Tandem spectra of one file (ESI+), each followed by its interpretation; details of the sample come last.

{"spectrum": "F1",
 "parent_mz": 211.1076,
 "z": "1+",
 "peaks": {"211.1077": [100, "precursor"], "70.0651": [73, "C4H8N+ loss of C6H7NO3"], "98.0600": [17, "C5H8NO+ loss of C5H7NO2"], "86.0963": [16, "C5H12N+ loss of C5H3NO3"], "165.1021": [14, "C9H13N2O+ loss of CH2O2"], "86.0599": [13, "C4H8NO+ loss of C6H7NO2"], "114.0548": [12, "C5H8NO2+ loss of C5H7NO"], "183.1128": [10, "C9H15N2O2+ loss of CO"], "137.0343": [10, "C6H5N2O2+ loss of C4H10O"], "153.0659": [8, "C7H9N2O2+ loss of C3H6O"], "141.1019": [8, "C7H13N2O+ loss of C3H2O2"], "183.1487": 8, "165.0658": [7, "C8H9N2O2+ loss of C2H6O"], "114.0912": [5, "C6H12NO+ loss of C4H3NO2"], "138.1276": 4, "193.0972": [4, "C10H13N2O2+ loss of H2O"], "68.0495": [4, "C4H6N+ loss of C6H9NO3"], "85.0395": [4, "C3H5N2O+ loss of C7H10O2"]}}
Ion C10H15N2O3+, likely [M+H]+ of C10H14N2O3; structure open. Likely class: Carboxylic acids and derivatives. Observed at 26 s.
Structure candidates for C10H14N2O3 [M+H]+, most likely first: 0.27 Cyclic-Pro-hyp, O=C1C2CC(O)CN2C(=O)C2CCCN12 | 0.73 not listed

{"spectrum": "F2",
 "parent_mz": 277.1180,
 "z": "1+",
 "peaks": {"120.0807": [100, "C8H10N+ loss of C6H7NO4"], "231.1128": [50, "C13H15N2O2+ loss of CH2O2"], "84.0444": [32, "C4H6NO+ loss of C10H11NO3"], "86.0600": [27, "C4H8NO+ loss of C10H9NO3"], "277.1200": [24, "precursor"], "259.1077": [22, "C14H15N2O3+ loss of H2O"], "136.0756": [17, "C8H10NO+ loss of C6H7NO3"], "91.0543": [11, "C7H7+ loss of C7H10N2O4"], "186.0913": [9, "C12H12NO+ loss of C2H5NO3"], "86.0964": [8, "C5H12N+ loss of C9H5NO4"], "102.0551": [8, "C4H8NO2+ loss of C10H9NO2"], "249.1256": 7, "198.0549": [6, "C12H8NO2+ loss of C2H9NO2"], "203.1178": [6, "C12H15N2O+ loss of C2H2O3"], "85.0760": [6, "C4H9N2+ loss of C10H8O4"], "185.1068": [5, "C12H13N2+ loss of C2H4O4"], "68.0494": [5, "C4H6N+"], "119.0491": [4, "C8H7O+ loss of C6H10N2O3"]}}
Ion C14H17N2O4+, likely [M+H]+ of C14H16N2O4; structure open. Likely class: Carboxylic acids and derivatives. Observed at 64 s.

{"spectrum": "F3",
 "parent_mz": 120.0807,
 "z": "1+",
 "peaks": {"120.0806": [100, "precursor"], "103.0543": [30, "C8H7+ loss of NH3"], "84.0443": 12, "93.0699": [9, "C7H9+ loss of HCN"], "91.0544": [3, "C7H7+ loss of CH3N"], "56.0496": [1, "C3H6N+ loss of C5H4"], "92.0495": 1, "95.0492": 1, "60.0445": 1, "65.0386": 1, "72.0444": 1, "118.0646": 1, "79.0541": 1, "53.0387": 1, "56.9650": 1, "102.0551": 1}}
Ion formula C8H10N+; adduct and structure open. Observed at 27 s.

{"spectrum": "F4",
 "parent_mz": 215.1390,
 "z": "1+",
 "peaks": {"84.0444": [100, "C4H6NO+ loss of C6H13NO2"], "104.0707": [87, "C4H10NO2+ loss of C6H9NO"], "86.0600": [67, "C4H8NO+ loss of C6H11NO2"], "169.1335": [64, "C9H17N2O+ loss of CH2O2"], "215.1384": [56, "precursor"], "141.0657": [44, "C6H9N2O2+ loss of C4H10O"], "197.1283": [44, "C10H17N2O2+ loss of H2O"], "86.0964": [42, "C5H12N+ loss of C5H7NO3"], "141.1021": [35, "C7H13N2O+ loss of C3H6O2"], "113.0708": [22, "C5H9N2O+ loss of C5H10O2"], "70.0651": [18, "C4H8N+ loss of C6H11NO3"], "169.0589": 18, "187.1221": 16, "68.0495": [15, "C4H6N+ loss of C6H13NO3"], "198.1119": [15, "C10H16NO3+ loss of NH3"], "170.1174": [14, "C9H16NO2+ loss of CH3NO"], "98.0601": [14, "C5H8NO+ loss of C5H11NO2"], "57.0701": [14, "C4H9+ loss of C6H10N2O3"]}}
Ion C10H19N2O3+, likely [M+H]+ of C10H18N2O3; structure open. Observed at 35 s.
Structure candidates for C10H18N2O3 [M+H]+, most likely first: 0.10 CC(C)CC1NC(=O)C(C(C)O)NC1=O | 0.90 not listed

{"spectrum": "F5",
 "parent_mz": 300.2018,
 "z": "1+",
 "peaks": {"89.0597": [100, "C4H9O2+ (piece *CCOCCO)"], "133.0858": [55, "C6H13O3+ (piece *CCOCCOCCO)"], "283.1751": [25, "C12H27O7+ loss of NH3"], "177.1122": 14, "148.0618": 9, "86.0601": 5, "277.0999": 4, "239.1497": 4, "195.1232": 3, "282.0350": 3, "202.1092": 3, "70.0652": 3, "107.0702": 2, "87.0441": 2, "86.0962": 2, "283.2048": 2, "282.1250": 1, "136.0623": 1}}
Best structure, with high confidence: Hexaethylene glycol, OCCOCCOCCOCCOCCOCCO (C12H26O7, [M+NH4]+). Likely class: Organooxygen compounds. Observed at 44 s.
Structure candidates for C12H26O7 [M+NH4]+, most likely first: 0.93 Hexaethylene glycol, OCCOCCOCCOCCOCCOCCO | 0.07 not listed

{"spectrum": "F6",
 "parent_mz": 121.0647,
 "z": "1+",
 "peaks": {"121.0648": [100, "precursor"], "103.0543": [53, "C8H7+ loss of H2O"], "93.0700": [42, "C7H9+ loss of CO"], "105.0699": 33, "91.0543": [29, "C7H7+ loss of CH2O"], "95.0492": [14, "C6H7O+ loss of C2H2"], "53.0389": [8, "C4H5+ loss of C4H4O"], "84.0444": 5, "79.0541": [5, "C6H7+ loss of C2H2O"], "104.0578": 4, "105.0338": [4, "C7H5O+ loss of CH4"], "56.0497": 2, "85.0477": 2, "105.0447": 2, "94.0735": 2, "104.0704": 1, "55.0181": 1, "102.0462": 1}}
Ion formula C8H9O+; adduct and structure open. Observed at 30 s.

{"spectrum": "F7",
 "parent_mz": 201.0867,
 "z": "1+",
 "peaks": {"115.0865": [100, "C5H11N2O+ loss of C3H2O3"], "169.0971": 54, "183.0764": [48, "C8H11N2O3+ loss of H2O"], "70.0652": [32, "C4H8N+ loss of C4H5NO4"], "201.0871": [29, "precursor"], "141.1021": 13, "84.0444": [12, "C4H6NO+ loss of C4H7NO3"], "90.0551": [9, "C3H8NO2+ loss of C5H5NO2"], "141.0657": [9, "C6H9N2O2+ loss of C2H4O2"], "183.1120": 9, "187.1074": 8, "85.0760": [8, "C4H9N2+ loss of C4H4O4"], "109.0760": [7, "C6H9N2+ loss of C2H4O4"], "155.1179": 6, "102.0551": [5, "C4H8NO2+ loss of C4H5NO2"], "155.0814": [5, "C7H11N2O2+ loss of CH2O2"], "99.0553": [5, "C4H7N2O+ loss of C4H6O3"], "98.0602": [4, "C5H8NO+ loss of C3H5NO3"]}}
Ion formula C8H13N2O4+; adduct and structure open. Observed at 24 s.
Structure candidates, most likely first: 0.17 3-oxo-3-[(2-oxopiperidin-3-yl)amino]propanoic acid, O=C(O)CC(=O)NC1CCCNC1=O as [M+H]+ | 0.05 NCCCC(NC(=O)CC(=O)O)C(=O)O as [M+H-H2O]+ (in silico) | 0.78 not listed

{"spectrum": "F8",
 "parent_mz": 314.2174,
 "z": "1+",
 "peaks": {"89.0597": [100, "C4H9O2+"], "133.0858": [52, "C6H13O3+ loss of C7H19NO4"], "59.0494": [13, "C3H7O+"], "297.1905": [10, "C13H29O7+ loss of NH3"], "177.1118": 10, "147.1016": [7, "C7H15O3+ loss of C6H17NO4"], "103.0753": [7, "C5H11O2+"], "87.0440": [6, "C4H7O2+"], "195.1226": [6, "C8H19O5+ loss of C5H13NO2"], "107.0703": 4, "191.1279": 3, "151.0968": 2, "193.0604": 2, "131.0702": 2, "85.0647": 2, "151.0502": 2, "70.0650": 1, "74.0961": 1}}
Ion C13H32NO7+, likely [M+NH4]+ of C13H28O7; structure open. Likely class: Organooxygen compounds. Observed at 75 s.
Structure candidates for C13H28O7 [M+NH4]+, most likely first: 0.30 hexaethylene glycol monomethyl ether, COCCOCCOCCOCCOCCOCCO | 0.25 OCCCOCCOCCOCCOCCOCCO | 0.07 CC(O)COCCOCCOCCOCCOCCO | 0.38 not listed

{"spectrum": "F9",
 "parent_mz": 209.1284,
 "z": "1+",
 "peaks": {"209.1285": [100, "precursor"], "125.0709": [74, "C6H9N2O+ loss of C5H8O"], "181.1334": [56, "C10H17N2O+ loss of CO"], "153.1388": [46, "C9H17N2+ loss of C2O2"], "70.0652": [34, "C4H8N+ loss of C7H9NO2"], "181.0975": [23, "C9H13N2O2+ loss of C2H4"], "89.0597": 17, "68.0496": [17, "C4H6N+ loss of C7H11NO2"], "124.1120": [12, "C8H14N+ loss of C3H3NO2"], "153.0659": [12, "C7H9N2O2+ loss of C4H8"], "113.0710": [11, "C5H9N2O+ loss of C6H8O"], "114.0549": [9, "C5H8NO2+ loss of C6H9N"], "86.0965": [8, "C5H12N+ loss of C6H5NO2"], "59.0494": [8, "C3H7O+ loss of C8H10N2O"], "84.0809": [6, "C5H10N+ loss of C6H7NO2"], "69.0700": [6, "C5H9+ loss of C6H8N2O2"], "103.0391": 5, "126.1276": [4, "C8H16N+ loss of C3HNO2"]}}
Ion formula C11H17N2O2+; adduct and structure open. Observed at 29 s.

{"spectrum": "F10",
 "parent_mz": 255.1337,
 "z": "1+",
 "peaks": {"86.0600": [100, "C4H8NO+ loss of C8H11NO3"], "255.1344": [41, "precursor"], "68.0495": [8, "C4H6N+ loss of C8H13NO4"], "70.0651": [5, "C4H8N+ loss of C8H11NO4"], "142.0864": 3, "74.0236": 2, "209.0925": 2, "96.0808": 1, "58.0654": 1, "167.1181": 1, "195.1133": 1, "98.0600": 1}}
Ion formula C12H19N2O4+; adduct and structure open. Observed at 28 s.

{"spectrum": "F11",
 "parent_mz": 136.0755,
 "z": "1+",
 "peaks": {"91.0543": [100, "C7H7+ loss of CH3NO"], "136.0757": [30, "precursor"], "57.0701": 2, "58.0654": 2, "109.0647": 2, "118.0650": 2, "92.0576": 2, "70.0652": 2, "105.0700": 2, "118.0860": 1}}
Ion formula C8H10NO+; adduct and structure open. Observed at 36 s.

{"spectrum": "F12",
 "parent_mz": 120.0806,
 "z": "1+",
 "peaks": {"120.0807": [100, "precursor"], "103.0543": [27, "C8H7+ loss of NH3"], "84.0444": 8, "93.0700": [7, "C7H9+ loss of HCN"], "92.0496": [7, "C6H6N+ loss of C2H4"], "72.0443": 2, "91.0543": [2, "C7H7+ loss of CH3N"], "65.0386": [2, "C5H5+ loss of C3H5N"], "97.0074": 2, "56.0496": [2, "C3H6N+ loss of C5H4"], "102.0551": 2, "60.0444": 2, "79.0541": 1, "74.9162": 1, "61.9041": 1}}
Ion formula C8H10N+; adduct and structure open. Observed at 59 s.

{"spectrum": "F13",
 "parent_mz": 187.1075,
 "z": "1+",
 "peaks": {"130.0861": [100, "C6H12NO2+ loss of C2H3NO"], "169.0971": [99, "C8H13N2O2+ loss of H2O"], "187.1080": [85, "precursor"], "155.0816": [84, "C7H11N2O2+ loss of CH4O"], "85.0396": [77, "C3H5N2O+ loss of C5H10O2"], "72.0807": [58, "C4H10N+ loss of C4H5NO3"], "74.0235": [54, "C2H4NO2+ loss of C6H11NO"], "70.0651": [48, "C4H8N+ loss of C4H7NO3"], "141.0655": [48, "C6H9N2O2+ loss of C2H6O"], "86.0600": [47, "C4H8NO+ loss of C4H7NO2"], "113.0344": [45, "C4H5N2O2+ loss of C4H10O"], "141.1019": [32, "C7H13N2O+ loss of CH2O2"], "159.1127": [31, "C7H15N2O2+ loss of CO"], "84.0444": [26, "C4H6NO+ loss of C4H9NO2"], "142.0861": [24, "C7H12NO2+ loss of CH3NO"], "84.0808": [23, "C5H10N+ loss of C3H5NO3"], "95.0603": [23, "C5H7N2+ loss of C3H8O3"], "137.0594": 22}}
Ion formula C8H15N2O3+; adduct and structure open. Observed at 26 s.

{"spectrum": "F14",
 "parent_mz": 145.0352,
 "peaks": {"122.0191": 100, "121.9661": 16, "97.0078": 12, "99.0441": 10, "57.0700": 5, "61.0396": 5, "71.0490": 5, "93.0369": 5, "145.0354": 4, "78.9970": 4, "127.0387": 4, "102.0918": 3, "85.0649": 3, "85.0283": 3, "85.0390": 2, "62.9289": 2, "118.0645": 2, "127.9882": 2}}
Unassigned. Observed at 71 s.

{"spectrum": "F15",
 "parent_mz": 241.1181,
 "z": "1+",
 "peaks": {"241.1183": [100, "precursor"], "223.1078": [86, "C11H15N2O3+ loss of H2O"], "195.1125": [67, "C10H15N2O2+ loss of CH2O2"], "84.0443": [60, "C4H6NO+ loss of C7H11NO3"], "84.0807": [56, "C5H10N+ loss of C6H7NO4"], "86.0599": [50, "C4H8NO+ loss of C7H9NO3"], "157.0608": [49, "C6H9N2O3+ loss of C5H8O"], "129.0656": [38, "C5H9N2O2+ loss of C6H8O2"], "70.0651": [37, "C4H8N+ loss of C7H9NO4"], "213.1233": [36, "C10H17N2O3+ loss of CO"], "100.0757": [35, "C5H10NO+ loss of C6H7NO3"], "185.0555": [35, "C7H9N2O4+ loss of C4H8"], "169.0605": [30, "C7H9N2O3+ loss of C4H8O"], "109.0759": [30, "C6H9N2+ loss of C5H8O4"], "68.0495": [28, "C4H6N+ loss of C7H11NO4"], "86.0963": [25, "C5H12N+ loss of C6H5NO4"], "139.0500": [25, "C6H7N2O2+ loss of C5H10O2"], "91.0542": [23, "C7H7+ loss of C4H10N2O4"]}}
Ion formula C11H17N2O4+; adduct and structure open. Likely class: Carboxylic acids and derivatives. Observed at 31 s.

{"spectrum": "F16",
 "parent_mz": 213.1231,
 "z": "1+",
 "peaks": {"213.1236": [100, "precursor"], "72.0808": [62, "C4H10N+ loss of C6H7NO3"], "195.1127": [37, "C10H15N2O2+ loss of H2O"], "167.1179": [27, "C9H15N2O+ loss of CH2O2"], "85.0760": [23, "C4H9N2+ loss of C6H8O3"], "70.0651": [23, "C4H8N+ loss of C6H9NO3"], "125.0708": [23, "C6H9N2O+ loss of C4H8O2"], "86.0600": [22, "C4H8NO+ loss of C6H9NO2"], "114.0549": [11, "C5H8NO2+ loss of C5H9NO"], "100.0757": [7, "C5H10NO+ loss of C5H7NO2"], "68.0495": [7, "C4H6N+ loss of C6H11NO3"], "185.1286": [5, "C9H17N2O2+ loss of CO"], "88.0757": [5, "C4H10NO+ loss of C6H7NO2"], "86.0963": [5, "C5H12N+ loss of C5H5NO3"], "55.0545": [5, "C4H7+ loss of C6H10N2O3"], "84.0443": [5, "C4H6NO+ loss of C6H11NO2"], "139.1228": [4, "C8H15N2+ loss of C2H2O3"], "140.1070": [4, "C8H14NO+ loss of C2H3NO2"]}}
Ion formula C10H17N2O3+; adduct and structure open. Likely class: Carboxylic acids and derivatives. Co-elutes with F15, which gives this ion as a fragment: possibly formed in the source. Observed at 29 s.

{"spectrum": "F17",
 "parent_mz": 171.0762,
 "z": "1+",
 "peaks": {"126.0548": [100, "C6H8NO2+ loss of CH3NO"], "86.0600": [88, "C4H8NO+ loss of C3H3NO2"], "86.0964": 78, "114.0549": [63, "C5H8NO2+ loss of C2H3NO"], "171.0764": [59, "precursor"], "126.0911": 53, "114.0912": 35, "72.0808": [35, "C4H10N+ loss of C3HNO3"], "100.0757": [33, "C5H10NO+ loss of C2HNO2"], "98.0964": 30, "125.0708": [27, "C6H9N2O+ loss of CH2O2"], "69.0699": [25, "C5H9+ loss of C2H2N2O3"], "97.0649": [22, "C6H9O+ loss of CH2N2O2"], "143.1180": 21, "70.0651": [18, "C4H8N+ loss of C3H3NO3"], "111.0440": [18, "C6H7O2+ loss of CH4N2O"], "72.0443": [17, "C3H6NO+ loss of C4H5NO2"], "143.0813": [14, "C6H11N2O2+ loss of CO"]}}
Ion formula C7H11N2O3+; adduct and structure open. Observed at 27 s.

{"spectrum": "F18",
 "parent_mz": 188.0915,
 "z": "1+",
 "peaks": {"114.0549": [100, "C5H8NO2+ loss of C3H6O2"], "127.0752": [46, "C7H11O2+ loss of CH3NO2"], "188.0916": [30, "precursor"], "68.0495": [27, "C4H6N+ loss of C4H8O4"], "160.0968": [25, "C7H14NO3+ loss of CO"], "86.0600": [25, "C4H8NO+ loss of C4H6O3"], "95.0491": [20, "C6H7O+ loss of C2H7NO3"], "171.0763": 19, "142.0499": [14, "C6H8NO3+ loss of C2H6O"], "100.0757": [13, "C5H10NO+ loss of C3H4O3"], "67.0543": [13, "C5H7+ loss of C3H7NO4"], "88.0393": [12, "C3H6NO2+ loss of C5H8O2"], "99.0804": [6, "C6H11O+ loss of C2H3NO3"], "170.0631": 4, "142.0860": 3, "56.0497": 3, "116.0704": 3, "164.9844": 3}}
Ion formula C8H14NO4+; adduct and structure open. Likely class: Carboxylic acids and derivatives. Observed at 34 s.

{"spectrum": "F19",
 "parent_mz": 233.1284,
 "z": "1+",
 "peaks": {"115.0865": [100, "C5H11N2O+ loss of C8H6O"], "70.0652": [25, "C4H8N+ loss of C9H9NO2"], "91.0543": [22, "C7H7+ loss of C6H10N2O2"], "233.1285": [9, "precursor"], "215.1183": [6, "C13H15N2O+ loss of H2O"], "187.1228": 3, "99.0679": 2, "97.0762": 2}}
Ion formula C13H17N2O2+; adduct and structure open. Likely class: Carboxylic acids and derivatives. Observed at 55 s.

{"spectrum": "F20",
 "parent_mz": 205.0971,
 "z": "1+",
 "peaks": {"120.0807": [100, "C8H10N+ loss of C3H3NO2"], "205.0973": [34, "precursor"], "132.0807": [18, "C9H10N+ loss of C2H3NO2"], "177.1022": [17, "C10H13N2O+ loss of CO"], "91.0543": [10, "C7H7+ loss of C4H6N2O2"], "114.0424": 9, "131.0491": [8, "C9H7O+ loss of C2H6N2O"], "148.0757": [5, "C9H10NO+ loss of C2H3NO"], "149.0234": 5, "160.0758": [5, "C10H10NO+ loss of CH3NO"], "103.0543": [4, "C8H7+ loss of C3H6N2O2"], "85.0396": 3, "82.0288": 2, "113.0347": 2, "192.9431": 1, "162.0490": 1, "105.0699": 1, "130.0651": 1}}
Ion formula C11H13N2O2+; adduct and structure open. Likely class: Carboxylic acids and derivatives. Observed at 51 s.

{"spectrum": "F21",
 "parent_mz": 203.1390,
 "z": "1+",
 "peaks": {"203.1391": [100, "precursor"], "84.0444": [19, "C4H6NO+ loss of C5H13NO2"], "102.0550": [12, "C4H8NO2+ loss of C5H11NO"], "103.0391": [11, "C4H7O3+ loss of C5H12N2"], "120.0655": [11, "C4H10NO3+ loss of C5H9N"], "143.1181": [10, "C7H15N2O+ loss of C2H4O2"], "84.0808": [9, "C5H10N+ loss of C4H9NO3"], "85.0283": [4, "C4H5O2+ loss of C5H14N2O"], "86.0964": [4, "C5H12N+ loss of C4H7NO3"], "186.1121": [4, "C9H16NO3+ loss of NH3"], "185.1287": [3, "C9H17N2O2+ loss of H2O"], "57.0702": [2, "C4H9+ loss of C5H10N2O3"], "60.0446": [2, "C2H6NO+ loss of C7H13NO2"], "86.0600": [2, "C4H8NO+ loss of C5H11NO2"], "101.1073": [2, "C5H13N2+ loss of C4H6O3"], "72.0808": [1, "C4H10N+ loss of C5H9NO3"], "56.0497": [1, "C3H6N+ loss of C6H13NO3"], "126.0553": [1, "C6H8NO2+ loss of C3H11NO"]}}
Ion C9H19N2O3+, likely [M+H]+ of C9H18N2O3; structure open. Observed at 25 s.

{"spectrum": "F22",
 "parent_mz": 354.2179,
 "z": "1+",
 "peaks": {"115.0866": [100, "C5H11N2O+"], "105.0699": [84, "C8H9+"], "122.0964": [59, "C8H12N+"], "233.1285": [52, "C13H17N2O2+ loss of C8H11N"], "70.0652": [15, "C4H8N+"], "215.1182": [10, "C13H15N2O+ loss of C8H13NO"], "91.0542": [10, "C7H7+"], "187.1231": 3, "303.0876": 2, "331.1074": 2, "86.0600": 2, "213.9862": 2, "313.0964": 2, "99.0680": 2, "86.0963": 2, "146.1179": 1, "69.0893": 1, "313.0507": 1}}
Ion C21H28N3O2+, likely [M+H]+ of C21H27N3O2; structure open. Observed at 39 s.
Structure candidates for C21H27N3O2 [M+H]+, most likely first: 0.12 NCCCC(NC(=O)Cc1ccccc1)C(=O)NCCc1ccccc1 (in silico) | 0.88 not listed

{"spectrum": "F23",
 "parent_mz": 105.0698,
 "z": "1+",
 "peaks": {"105.0698": [100, "precursor"], "79.0541": [24, "C6H7+ loss of C2H2"], "103.0543": 19, "95.0492": 7, "53.0389": [4, "C4H5+ loss of C4H4"], "77.0380": 1, "68.9025": 1}}
Ion formula C8H9+; adduct and structure open. Possibly formed in the source. Observed at 28 s.

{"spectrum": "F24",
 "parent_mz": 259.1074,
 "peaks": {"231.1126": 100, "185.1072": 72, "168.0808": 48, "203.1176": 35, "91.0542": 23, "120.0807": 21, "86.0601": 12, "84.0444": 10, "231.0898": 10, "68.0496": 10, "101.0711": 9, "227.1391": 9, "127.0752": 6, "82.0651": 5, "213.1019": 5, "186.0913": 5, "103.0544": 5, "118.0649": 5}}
No annotation. Observed at 63 s.

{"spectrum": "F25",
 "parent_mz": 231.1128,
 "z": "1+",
 "peaks": {"113.0709": [100, "C5H9N2O+ loss of C8H6O"], "91.0543": [56, "C7H7+ loss of C6H8N2O2"], "231.1126": [39, "precursor"], "68.0496": [32, "C4H6N+ loss of C9H9NO2"], "185.1072": [24, "C12H13N2+ loss of CH2O2"], "85.0760": [22, "C4H9N2+ loss of C9H6O2"], "168.0807": [16, "C12H10N+ loss of CH5NO2"], "203.1178": [13, "C12H15N2O+ loss of CO"], "96.0444": [9, "C5H6NO+ loss of C8H9NO"], "70.0652": [7, "C4H8N+ loss of C9H7NO2"], "67.9545": 4, "107.0494": 3, "98.0602": 3, "186.0907": 3, "99.0680": 3, "106.0419": 3, "213.1016": 3, "56.0499": 3}}
Ion formula C13H15N2O2+; adduct and structure open. Observed at 81 s.

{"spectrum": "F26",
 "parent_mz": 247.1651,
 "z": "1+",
 "peaks": {"134.0809": [100, "C5H12NO3+ loss of C6H11NO"], "86.0963": [92, "C5H12N+ loss of C6H11NO4"], "91.0542": [48, "C7H7+ loss of C4H16N2O4"], "84.0443": [32, "C4H6NO+ loss of C7H17NO3"], "129.0656": [26, "C5H9N2O2+ loss of C6H14O2"], "117.0545": [24, "C5H9O3+ loss of C6H14N2O"], "102.0549": [15, "C4H8NO2+ loss of C7H15NO2"], "247.1649": [11, "precursor"], "144.0655": [11, "C6H10NO3+ loss of C5H13NO"], "229.1547": [10, "C11H21N2O3+ loss of H2O"], "136.0757": [7, "C8H10NO+ loss of C3H13NO3"], "85.0759": [6, "C4H9N2+ loss of C7H14O4"], "116.0704": [6, "C5H10NO2+ loss of C6H13NO2"], "68.0495": [6, "C4H6N+ loss of C7H17NO4"], "113.0708": [5, "C5H9N2O+ loss of C6H14O3"], "86.0600": [4, "C4H8NO+ loss of C7H15NO3"], "106.0418": 4, "107.0491": [4, "C7H7O+ loss of C4H16N2O3"]}}
Ion C11H23N2O4+, likely [M+H]+ of C11H22N2O4; structure open. Likely class: Carboxylic acids and derivatives. Observed at 34 s.
Structure candidates for C11H22N2O4 [M+H]+, most likely first: 0.11 4-[(2-amino-4-methylpentanoyl)amino]-3-methoxybutanoic acid, COC(CNC(=O)C(N)CC(C)C)CC(=O)O | 0.04 COC(=O)CC(O)CNC(=O)C(N)CC(C)C (in silico) | 0.85 not listed

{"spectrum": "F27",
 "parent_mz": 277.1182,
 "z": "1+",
 "peaks": {"136.0756": [100, "C8H10NO+ loss of C6H7NO3"], "277.1188": [81, "precursor"], "86.0600": [72, "C4H8NO+ loss of C10H9NO3"], "141.0657": [28, "C6H9N2O2+ loss of C8H8O2"], "231.1126": [26, "C13H15N2O2+ loss of CH2O2"], "68.0495": [24, "C4H6N+"], "107.0492": [23, "C7H7O+ loss of C7H10N2O3"], "120.0807": [22, "C8H10N+ loss of C6H7NO4"], "259.0842": [15, "C14H13NO4+•"], "84.0444": [11, "C4H6NO+ loss of C10H11NO3"], "114.0548": [11, "C5H8NO2+ loss of C9H9NO2"], "259.1089": [10, "C14H15N2O3+ loss of H2O"], "249.1235": [10, "C13H17N2O3+ loss of CO"], "91.0542": [9, "C7H7+ loss of C7H10N2O4"], "203.1177": [9, "C12H15N2O+ loss of C2H2O3"], "119.0491": [8, "C8H7O+ loss of C6H10N2O3"], "125.0708": [7, "C6H9N2O+ loss of C8H8O3"], "113.0707": [6, "C5H9N2O+ loss of C9H8O3"]}}
Ion C14H17N2O4+, likely [M+H]+ of C14H16N2O4; structure open. Likely class: Carboxylic acids and derivatives. Observed at 29 s.
Structure candidates for C14H16N2O4 [M+H]+, most likely first: 0.14 cyclo(3-Hydroxy-Pro-Tyr), O=C1NC(Cc2ccc(O)cc2)C(=O)N2CC(O)CC12 | 0.86 not listed

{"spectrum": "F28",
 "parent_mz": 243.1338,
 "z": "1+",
 "peaks": {"86.0964": [100, "C5H12N+ loss of C6H7NO4"], "197.1282": [84, "C10H17N2O2+ loss of CH2O2"], "84.0443": [51, "C4H6NO+ loss of C7H13NO3"], "102.0550": [49, "C4H8NO2+ loss of C7H11NO2"], "225.1234": [40, "C11H17N2O3+ loss of H2O"], "187.1228": 31, "215.1179": 27, "243.1338": [21, "precursor"], "86.0600": [17, "C4H8NO+ loss of C7H11NO3"], "114.0913": [17, "C6H12NO+ loss of C5H7NO3"], "129.0657": [15, "C5H9N2O2+ loss of C6H10O2"], "69.0699": [15, "C5H9+ loss of C6H10N2O4"], "141.0656": [15, "C6H9N2O2+ loss of C5H10O2"], "160.1118": 13, "68.0495": [10, "C4H6N+ loss of C7H13NO4"], "151.1230": [10, "C9H15N2+ loss of C2H4O4"], "70.0651": [8, "C4H8N+ loss of C7H11NO4"], "169.1335": [8, "C9H17N2O+ loss of C2H2O3"]}}
Ion C11H19N2O4+, likely [M+H]+ of C11H18N2O4; structure open. Observed at 55 s.
Structure candidates for C11H18N2O4 [M+H]+, most likely first: 0.07 3-(5-butan-2-yl-3,6-dioxopiperazin-2-yl)propanoic acid, CCC(C)C1NC(=O)C(CCC(=O)O)NC1=O | 0.06 PyroglutamylIsoleucine, CCC(C)C(NC(=O)C1CCC(=O)N1)C(=O)O | 0.05 Pyroglutamylleucine, CC(C)CC(NC(=O)C1CCC(=O)N1)C(=O)O | 0.82 not listed

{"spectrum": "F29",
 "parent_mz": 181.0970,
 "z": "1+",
 "peaks": {"181.0970": [100, "precursor"], "163.0866": [87, "C9H11N2O+ loss of H2O"], "145.0761": [42, "C9H9N2+ loss of 2 H2O"], "135.0551": [16, "C7H7N2O+ loss of C2H6O"], "70.0651": 3, "153.1020": 3, "153.1386": 3, "135.0913": 2, "68.0494": 2, "122.0598": 1, "136.0757": 1, "107.0604": 1, "111.9682": 1, "153.0663": 1, "125.0706": 1, "121.0842": 1, "124.1121": 1, "86.0965": 1}}
Ion formula C9H13N2O2+; adduct and structure open. Observed at 26 s.

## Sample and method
Source given for the study: community of bacterial strains
Mass spectrometer: Q Exactive Plus
Preparation in this study: Strains grown in marine broth 14 days at 25 C, ethyl acetate extraction, C18 SPE cleanup, Hypersil GOLD C18 column, Q Exactive Plus, positive mode data-dependent MS/MS.
Method: Q Exactive Plus, C18, positive mode
Medium: marine broth
Material: bacterial culture ethyl acetate extract
Setting: sponge outer cup
Extract: ethyl acetate
Data set: 18 Bacterial Strains Cliona Patera 03092020
Repository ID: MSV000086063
